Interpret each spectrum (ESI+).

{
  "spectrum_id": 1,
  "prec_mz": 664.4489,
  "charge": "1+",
  "data": [[87.0443, 16.4, "C4H7O2+"], [89.0599, 100.0, "C4H9O2+"], [101.0599, 7.3, "C5H9O2+"], [103.0755, 13.7, "C5H11O2+"], [117.0548, 51.6, "C5H9O3+"], [131.0705, 4.4, "C6H11O3+"], [133.0862, 57.3], [147.1018, 14.1, "C7H15O3+"], [161.0811, 5.2, "C7H13O4+"], [177.1124, 13.0, "C8H17O4+"], [191.1281, 6.9, "C9H19O4+"]]
}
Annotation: Ion C30H66NO14+, likely [M+NH4]+ of C30H62O14; structure open. Class: Organooxygen compounds. Retention 6.0 min.

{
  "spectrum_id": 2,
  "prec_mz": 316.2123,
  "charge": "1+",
  "data": [[81.0702, 5.6, "C6H9+"], [88.0759, 59.3, "C4H10NO+"], [95.0857, 3.1], [106.0864, 100.0, "C4H12NO2+"], [119.0856, 3.5], [121.1016, 3.0], [147.1170, 7.6, "C11H15+ loss of C5H15NO5"], [235.1333, 3.4], [245.1540, 3.2], [254.2117, 4.8, "C15H28NO2+ loss of CH2O3"], [255.1595, 11.1, "C14H23O4+ loss of C2H7NO"], [263.1649, 4.1, "C16H23O3+ loss of 2 H2O + NH3"], [270.2075, 4.4, "C15H28NO3+ loss of CH2O2"], [271.2102, 31.0], [280.1906, 3.1], [281.1394, 4.1], [281.1754, 4.3, "C16H25O4+ loss of H2O + NH3"], [298.2022, 60.9, "C16H28NO4+ loss of H2O"], [316.2147, 13.9, "precursor"]]
}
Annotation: Ion C16H30NO5+, likely [M+H]+ of C16H29NO5; structure open. Class: Fatty Acyls. Retention 6.0 min.

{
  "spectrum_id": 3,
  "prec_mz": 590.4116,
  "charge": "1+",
  "data": [[87.0443, 18.4, "C4H7O2+"], [89.0599, 100.0, "C4H9O2+"], [98.0966, 7.9], [101.0599, 17.0, "C5H9O2+"], [103.0391, 3.6], [103.0755, 39.4, "C5H11O2+"], [113.0600, 3.5], [115.0754, 3.3], [116.0707, 9.5], [116.1072, 7.4], [117.0547, 5.7, "C5H9O3+"], [117.0911, 4.0], [131.0705, 9.4, "C6H11O3+"], [133.0861, 50.5], [145.0861, 3.3], [147.1018, 28.4, "C7H15O3+"], [158.1178, 38.3, "C8H16NO2+"], [161.1177, 5.8, "C8H17O3+"], [177.1125, 9.4, "C8H17O4+"], [191.1281, 12.2, "C9H19O4+"], [205.1439, 5.2, "C10H21O4+"]]
}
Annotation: Composition C27H60NO12+; not identified further. Class: Organooxygen compounds. Retention 6.1 min.

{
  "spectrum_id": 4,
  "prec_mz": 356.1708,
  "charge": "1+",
  "data": [[83.0857, 20.1, "C6H11+"], [101.0599, 3.9], [126.0915, 100.0, "C7H12NO+"], [129.0547, 5.5, "C6H9O3+"], [153.0548, 5.0, "C8H9O3+"], [171.0654, 13.6, "C8H11O4+ loss of C9H15NO3"], [186.1127, 11.9, "C9H16NO3+ loss of C8H10O4"], [213.0760, 9.8, "C10H13O5+ loss of C7H13NO2"], [296.1497, 20.3, "C15H22NO5+ loss of C2H4O2"], [314.1597, 3.2], [356.1724, 10.4, "precursor"]]
}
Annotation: Composition C17H26NO7+; not identified further. Retention 6.3 min.

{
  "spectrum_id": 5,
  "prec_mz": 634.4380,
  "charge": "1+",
  "data": [[87.0442, 16.8, "C4H7O2+"], [89.0599, 100.0, "C4H9O2+"], [101.0598, 13.4, "C5H9O2+"], [103.0755, 29.6, "C5H11O2+"], [117.0548, 6.4, "C5H9O3+"], [117.0910, 3.6], [129.0909, 3.2], [131.0704, 6.0, "C6H11O3+"], [133.0861, 54.3], [147.1017, 24.3, "C7H15O3+"], [161.1173, 4.0, "C8H17O3+"], [177.1125, 9.3, "C8H17O4+"], [191.1279, 10.1, "C9H19O4+"], [205.1437, 4.4, "C10H21O4+"]]
}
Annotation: Ion C29H64NO13+, likely [M+NH4]+ of C29H60O13; structure open. Class: Organooxygen compounds. Retention 6.3 min.

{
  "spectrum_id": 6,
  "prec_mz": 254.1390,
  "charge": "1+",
  "data": [[81.0701, 15.6, "C6H9+ loss of C7H11NO4"], [88.0759, 24.7], [93.0701, 8.4, "C7H9+ loss of C6H11NO4"], [95.0857, 15.4, "C7H11+ loss of C6H9NO4"], [105.0337, 17.1, "C7H5O+ loss of C6H15NO3"], [105.0701, 6.2, "C8H9+ loss of C5H11NO4"], [107.0857, 10.9, "C8H11+ loss of C5H9NO4"], [108.0892, 5.9], [109.1012, 6.5, "C8H13+ loss of C5H7NO4"], [119.0857, 6.8, "C9H11+ loss of C4H9NO4"], [121.1014, 10.5, "C9H13+ loss of C4H7NO4"], [122.1047, 8.4], [133.1015, 9.2], [134.1048, 6.8], [135.1169, 7.9, "C10H15+ loss of C3H5NO4"], [145.1015, 20.6, "C11H13+ loss of C2H7NO4"], [148.1203, 7.4], [149.0963, 6.4, "C10H13O+ loss of C3H7NO3"], [163.0756, 28.3, "C10H11O2+ loss of C3H9NO2"], [173.0965, 12.0, "C12H13O+ loss of CH7NO3"], [173.1325, 6.6], [176.1167, 6.4], [190.1327, 9.3], [191.1069, 100.0, "C12H15O2+ loss of CH5NO2"], [191.1425, 9.3], [208.1427, 11.2], [208.1688, 8.0], [218.1271, 12.5], [218.1615, 7.0], [219.1022, 84.6, "C13H15O3+ loss of H2O + NH3"], [219.1358, 12.6], [236.0719, 7.3], [236.1349, 17.6], [236.1670, 27.5], [237.1491, 19.5], [254.1411, 34.3, "precursor"]]
}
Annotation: Composition C13H20NO4+; not identified further. Retention 6.5 min.

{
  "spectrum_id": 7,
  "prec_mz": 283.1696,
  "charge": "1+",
  "data": [[81.0701, 10.0, "C6H9+"], [83.0493, 8.8, "C5H7O+"], [93.0700, 9.3, "C7H9+ loss of C12H14O2"], [95.0492, 6.9, "C6H7O+ loss of C13H16O"], [95.0856, 10.6, "C7H11+ loss of C12H12O2"], [97.0649, 14.7, "C6H9O+ loss of C13H14O"], [105.0700, 7.4, "C8H9+ loss of C11H14O2"], [107.0856, 12.2, "C8H11+ loss of C11H12O2"], [109.0649, 6.8, "C7H9O+ loss of C12H14O"], [111.0806, 9.1, "C7H11O+ loss of C12H12O"], [119.0856, 7.8, "C9H11+ loss of C10H12O2"], [121.0649, 16.0, "C8H9O+ loss of C11H14O"], [121.1013, 7.9, "C9H13+ loss of C10H10O2"], [123.0805, 7.1, "C8H11O+ loss of C11H12O"], [125.0962, 100.0, "C8H13O+ loss of C11H10O"], [131.0857, 7.2, "C10H11+ loss of C9H12O2"], [133.1013, 8.3], [135.0806, 10.3, "C9H11O+ loss of C10H12O"], [139.0755, 11.6, "C8H11O2+ loss of C11H12"], [145.1013, 8.9, "C11H13+ loss of C8H10O2"], [147.0806, 24.5, "C10H11O+ loss of C9H12O"], [149.0963, 14.6, "C10H13O+ loss of C9H10O"], [159.0808, 6.4, "C11H11O+ loss of C8H12O"], [159.1171, 6.6, "C12H15+ loss of C7H8O2"], [161.0963, 7.4, "C11H13O+ loss of C8H10O"], [163.1120, 6.2, "C11H15O+ loss of C8H8O"], [173.0963, 15.7, "C12H13O+ loss of C7H10O"], [187.1120, 12.6, "C13H15O+ loss of C6H8O"], [201.1276, 11.7, "C14H17O+ loss of C5H6O"], [219.1380, 7.2, "C14H19O2+ loss of C5H4"], [223.1333, 6.6], [247.1333, 7.5], [247.1697, 12.9], [265.1577, 6.3], [265.1831, 12.1], [283.1699, 25.1, "precursor"]]
}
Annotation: Composition C19H23O2+; not identified further. Retention 6.5 min.

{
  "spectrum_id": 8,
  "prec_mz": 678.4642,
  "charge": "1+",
  "data": [[87.0442, 22.3, "C4H7O2+"], [89.0599, 100.0, "C4H9O2+"], [103.0755, 4.3, "C5H11O2+"], [117.0911, 5.1, "C6H13O2+"], [126.0917, 3.2], [131.0705, 8.0, "C6H11O3+"], [133.0861, 61.7], [175.0969, 4.2, "C8H15O4+"], [177.1123, 16.2, "C8H17O4+"]]
}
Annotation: Ion C31H68NO14+, likely [M+NH4]+ of C31H64O14; structure open. Class: Organooxygen compounds. Retention 6.6 min.

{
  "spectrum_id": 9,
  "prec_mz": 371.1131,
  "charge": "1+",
  "data": [[81.0701, 6.6, "C6H9+"], [83.0857, 4.9, "C6H11+"], [89.0599, 57.5, "C4H9O2+"], [90.0631, 14.1], [93.0700, 6.0, "C7H9+"], [95.0857, 6.9, "C7H11+"], [101.0963, 13.6], [102.0996, 7.1], [105.0700, 4.5, "C8H9+"], [107.0857, 6.0, "C8H11+"], [109.1013, 4.2, "C8H13+"], [119.0857, 5.1, "C9H11+"], [121.1013, 4.7, "C9H13+"], [133.0862, 6.9], [133.1014, 5.9], [137.0599, 4.6, "C8H9O2+"], [145.1018, 4.5, "C11H13+"], [145.1225, 18.8], [146.1258, 14.7], [163.0393, 4.3, "C9H7O3+"], [181.0498, 12.1, "C9H9O4+ loss of C11H10O3"], [184.0641, 9.4], [185.0677, 4.2], [189.1486, 5.5], [190.1520, 7.3], [203.0705, 8.7, "C12H11O3+ loss of C8H8O4"], [223.0597, 4.6, "C11H11O5+ loss of C9H8O2"], [311.0919, 58.3, "C18H15O5+ loss of C2H4O2"], [325.1072, 4.6, "C19H17O5+ loss of CH2O2"], [328.0946, 9.9, "C18H16O6+•"], [335.0916, 4.4, "C20H15O5+ loss of 2 H2O"], [353.1022, 5.7, "C20H17O6+ loss of H2O"], [353.2513, 4.2], [354.2578, 10.2], [356.0896, 4.5], [371.1129, 100.0, "precursor"]]
}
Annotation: Ion C20H19O7+, likely [M+H]+ of C20H18O7; structure open. Retention 6.6 min.

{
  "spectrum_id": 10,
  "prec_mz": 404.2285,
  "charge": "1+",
  "data": [[87.0443, 30.8, "C4H7O2+"], [89.0599, 10.0, "C4H9O2+"], [91.0544, 100.0, "C7H7+"], [103.0391, 15.6, "C4H7O3+"], [103.0755, 3.9], [131.0705, 14.7, "C6H11O3+"], [133.0861, 6.5], [163.0968, 6.2, "C7H15O4+"], [175.0969, 7.1, "C8H15O4+"], [332.2136, 3.4], [387.2021, 4.7, "C19H31O8+ loss of NH3"]]
}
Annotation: Ion C19H34NO8+, likely [M+NH4]+ of C19H30O8; structure open. Class: Benzene and substituted derivatives. Retention 6.7 min.
Possible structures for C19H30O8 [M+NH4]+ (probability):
- O=C(COCCOCCOCCOCCOCCO)OCc1ccccc1, p=0.34
- O=C(O)COCCOCCOCCOCCOCCOCc1ccccc1, p=0.28
- something else, p=0.38

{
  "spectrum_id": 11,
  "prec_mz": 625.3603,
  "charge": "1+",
  "data": [[83.0858, 3.4], [126.0916, 4.3, "C7H12NO+"], [180.1021, 5.2, "C10H14NO2+"], [231.1134, 4.4, "C13H15N2O2+"], [245.1290, 5.6, "C14H17N2O2+"], [273.1602, 3.2], [285.1601, 10.1, "C17H21N2O2+"], [289.1550, 5.6, "C16H21N2O3+"], [301.1552, 34.7, "C17H21N2O3+"], [329.1501, 9.4, "C18H21N2O4+"], [343.1658, 29.5, "C19H23N2O4+"], [344.1737, 90.3, "C19H24N2O4+•"], [408.2285, 3.3], [468.2501, 100.0, "C26H34N3O5+ loss of C8H15NO2"], [469.2582, 3.1], [593.3342, 94.1, "C33H45N4O6+ loss of CH4O"]]
}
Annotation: Ion C34H49N4O7+, likely [M+H]+ of C34H48N4O7; structure open. Class: Tetrapyrroles and derivatives. Retention 6.7 min.

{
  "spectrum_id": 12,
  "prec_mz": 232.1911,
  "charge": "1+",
  "data": [[88.0759, 100.0, "C4H10NO+ loss of C8H16O2"], [106.0864, 35.0, "C4H12NO2+ loss of C8H14O"], [165.0913, 5.3], [171.1382, 66.6, "C10H19O2+ loss of C2H7NO"], [232.1910, 24.4, "precursor"]]
}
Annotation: Level 3: related to the [M+H]+ ion of Lauryl diethanolamide, CCCCCCCCCCCC(=O)N(CCO)CCO, with -C4H8 (-56.0626 Da). Formula C12H25NO3, [M+H]+. The formula is firmer than the structure. Retention 6.8 min.

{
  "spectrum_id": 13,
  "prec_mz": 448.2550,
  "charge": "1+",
  "data": [[87.0443, 48.8, "C4H7O2+"], [89.0599, 20.8, "C4H9O2+"], [91.0544, 100.0, "C7H7+"], [93.0701, 3.2], [103.0392, 24.8, "C4H7O3+"], [103.0755, 3.9], [121.0650, 8.4, "C8H9O+"], [122.0684, 3.7], [131.0705, 20.0, "C6H11O3+"], [133.0862, 15.6], [147.0656, 3.0], [175.0970, 9.3, "C8H15O4+"], [430.3341, 10.3], [431.2287, 4.1, "C21H35O9+ loss of NH3"]]
}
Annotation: Ion C21H38NO9+, likely [M+NH4]+ of C21H34O9; structure open. Class: Benzene and substituted derivatives. Retention 6.8 min.
Possible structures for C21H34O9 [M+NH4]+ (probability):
- O=C(O)COCCOCCOCCOCCOCCOCCOCc1ccccc1, p=0.29
- O=C(COCCOCCOCCOCCOCCOCCO)OCc1ccccc1 (in silico), p=0.09
- something else, p=0.62

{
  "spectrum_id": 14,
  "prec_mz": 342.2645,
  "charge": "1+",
  "data": [[79.0546, 1.1, "C6H7+"], [81.0702, 11.7, "C6H9+"], [84.0810, 6.1, "C5H10N+"], [85.0286, 1.2, "C4H5O2+"], [86.0967, 1.9, "C5H12N+"], [93.0701, 1.8, "C7H9+"], [95.0857, 4.0, "C7H11+"], [97.0651, 1.2, "C6H9O+"], [105.0701, 1.3, "C8H9+"], [107.0857, 1.7, "C8H11+"], [109.0647, 1.0, "C7H9O+"], [109.1017, 1.3, "C8H13+"], [119.0858, 1.0, "C9H11+"], [120.0445, 1.8, "C7H6NO+"], [121.1014, 2.0, "C9H13+"], [123.1170, 24.7, "C9H15+"], [125.0965, 1.1, "C8H13O+"], [133.1015, 1.3], [139.1119, 1.0], [140.1436, 16.2, "C9H18N+"], [145.1014, 1.0, "C11H13+ loss of C8H23NO4"], [149.0964, 1.2, "C10H13O+ loss of C9H23NO3"], [183.1138, 1.7], [203.1281, 2.3, "C10H19O4+ loss of C9H17N"], [244.1558, 1.5], [261.1493, 1.1], [271.1699, 1.2], [275.0351, 1.0], [289.1444, 1.4], [289.1805, 2.4], [307.1539, 1.5], [307.1912, 2.3], [324.1250, 1.1], [324.1618, 1.2], [324.1914, 1.2], [342.2651, 100.0, "precursor"]]
}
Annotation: Composition C19H36NO4+; not identified further. Retention 6.9 min.

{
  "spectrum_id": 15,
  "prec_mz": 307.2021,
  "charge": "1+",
  "data": [[83.0857, 3.8], [122.0965, 37.3, "C8H12N+ loss of C9H15NO3"], [126.0915, 6.8, "C7H12NO+ loss of C10H15NO2"], [164.1073, 10.8, "C10H14NO+ loss of C7H13NO2"], [182.1178, 100.0, "C10H16NO2+ loss of C7H11NO"], [247.1809, 21.2, "C15H23N2O+ loss of C2H4O2"], [307.2018, 10.3, "precursor"]]
}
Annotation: Tentative composition C17H27N2O3+. Retention 6.9 min.

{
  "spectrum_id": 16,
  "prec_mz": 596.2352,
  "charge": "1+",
  "data": [[89.0600, 34.8, "C4H9O2+"], [133.0862, 5.2], [149.0237, 100.0, "C8H5O3+"], [193.0499, 25.3, "C10H9O4+"], [237.0762, 12.2, "C12H13O5+"], [281.1026, 13.2, "C14H17O6+"], [473.1454, 19.2]]
}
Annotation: Ion C28H38NO13+, likely [M+NH4]+ of C28H34O13; structure open. Retention 7.2 min.
Possible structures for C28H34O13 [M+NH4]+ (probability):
- O=C(OCCOCCO)c1ccccc1C(=O)OCCOCCOC(=O)c1ccccc1C(=O)OCCOCCO, p=0.27
- something else, p=0.73

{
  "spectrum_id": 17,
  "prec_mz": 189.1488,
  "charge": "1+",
  "data": [[75.0444, 24.5, "C3H7O2+ loss of C7H14O"], [77.0059, 8.6], [79.0546, 21.6, "C6H7+ loss of C4H14O3"], [81.0702, 56.8, "C6H9+ loss of C4H12O3"], [83.0494, 12.7, "C5H7O+ loss of C5H14O2"], [83.0858, 14.3, "C6H11+ loss of C4H10O3"], [91.0544, 16.6, "C7H7+ loss of C3H14O3"], [93.0701, 47.0, "C7H9+ loss of C3H12O3"], [95.0857, 34.2, "C7H11+ loss of C3H10O3"], [97.0650, 48.9, "C6H9O+ loss of C4H12O2"], [97.1014, 51.6, "C7H13+ loss of C3H8O3"], [105.0329, 4.1], [105.0701, 12.6, "C8H9+ loss of C2H12O3"], [107.0493, 27.8], [107.0858, 5.3, "C8H11+ loss of C2H10O3"], [111.1170, 20.7, "C8H15+ loss of C2H6O3"], [115.0756, 31.6, "C6H11O2+ loss of C4H10O"], [115.1119, 12.9, "C7H15O+ loss of C3H6O2"], [117.0700, 5.6], [119.0857, 14.9, "C9H11+ loss of CH10O3"], [121.1014, 71.2, "C9H13+ loss of CH8O3"], [129.0701, 16.2], [131.0857, 5.4], [133.1014, 14.7], [139.1120, 100.0, "C9H15O+ loss of CH6O2"], [143.0858, 16.0], [145.1015, 12.9], [147.0807, 9.5], [147.1171, 11.6], [148.0758, 41.1], [156.0938, 4.9], [157.1226, 4.6, "C9H17O2+ loss of CH4O"], [161.0964, 15.4], [161.1329, 5.7], [171.0806, 8.7], [171.1171, 19.2]]
}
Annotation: Ion C10H21O3+, likely [M+H]+ of C10H20O3; structure open. Retention 7.3 min.

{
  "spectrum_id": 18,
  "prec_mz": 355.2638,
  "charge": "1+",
  "data": [[79.0545, 6.0, "C6H7+"], [81.0701, 15.5, "C6H9+"], [85.0651, 5.8, "C5H9O+"], [91.0544, 6.1, "C7H7+"], [93.0701, 14.2, "C7H9+"], [95.0857, 17.8, "C7H11+"], [105.0701, 14.1, "C8H9+"], [107.0857, 18.0, "C8H11+"], [109.1013, 12.6, "C8H13+"], [111.0805, 5.8, "C7H11O+"], [119.0857, 15.2, "C9H11+"], [121.1013, 13.7, "C9H13+"], [123.0806, 5.4, "C8H11O+"], [131.0858, 8.2, "C10H11+"], [133.1014, 13.8], [135.1170, 8.9, "C10H15+"], [145.1014, 15.2, "C11H13+"], [147.1170, 14.3, "C11H15+"], [149.0964, 5.9, "C10H13O+"], [149.1328, 5.5, "C11H17+"], [157.1015, 8.0, "C12H13+ loss of C12H22O2"], [159.1171, 14.4, "C12H15+ loss of C12H20O2"], [161.1327, 8.3, "C12H17+ loss of C12H18O2"], [171.1169, 7.6, "C13H15+ loss of C11H20O2"], [173.1327, 8.1, "C13H17+ loss of C11H18O2"], [175.1484, 5.8, "C13H19+ loss of C11H16O2"], [185.1327, 7.5, "C14H17+ loss of C10H18O2"], [187.1485, 5.5, "C14H19+ loss of C10H16O2"], [199.1484, 8.8, "C15H19+ loss of C9H16O2"], [213.1642, 16.3, "C16H21+ loss of C8H14O2"], [227.1798, 6.7, "C17H23+ loss of C7H12O2"], [241.1955, 7.0, "C18H25+ loss of C6H10O2"], [245.1543, 5.2, "C16H21O2+ loss of C8H14"], [273.1857, 6.6, "C18H25O2+ loss of C6H10"], [337.2527, 6.2, "C24H33O+ loss of H2O"], [355.2640, 100.0, "precursor"]]
}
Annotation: Composition C24H35O2+; not identified further. Retention 7.3 min.

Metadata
Source given for the study: environmental samples
Mass spectrometer: Q Exactive
Sample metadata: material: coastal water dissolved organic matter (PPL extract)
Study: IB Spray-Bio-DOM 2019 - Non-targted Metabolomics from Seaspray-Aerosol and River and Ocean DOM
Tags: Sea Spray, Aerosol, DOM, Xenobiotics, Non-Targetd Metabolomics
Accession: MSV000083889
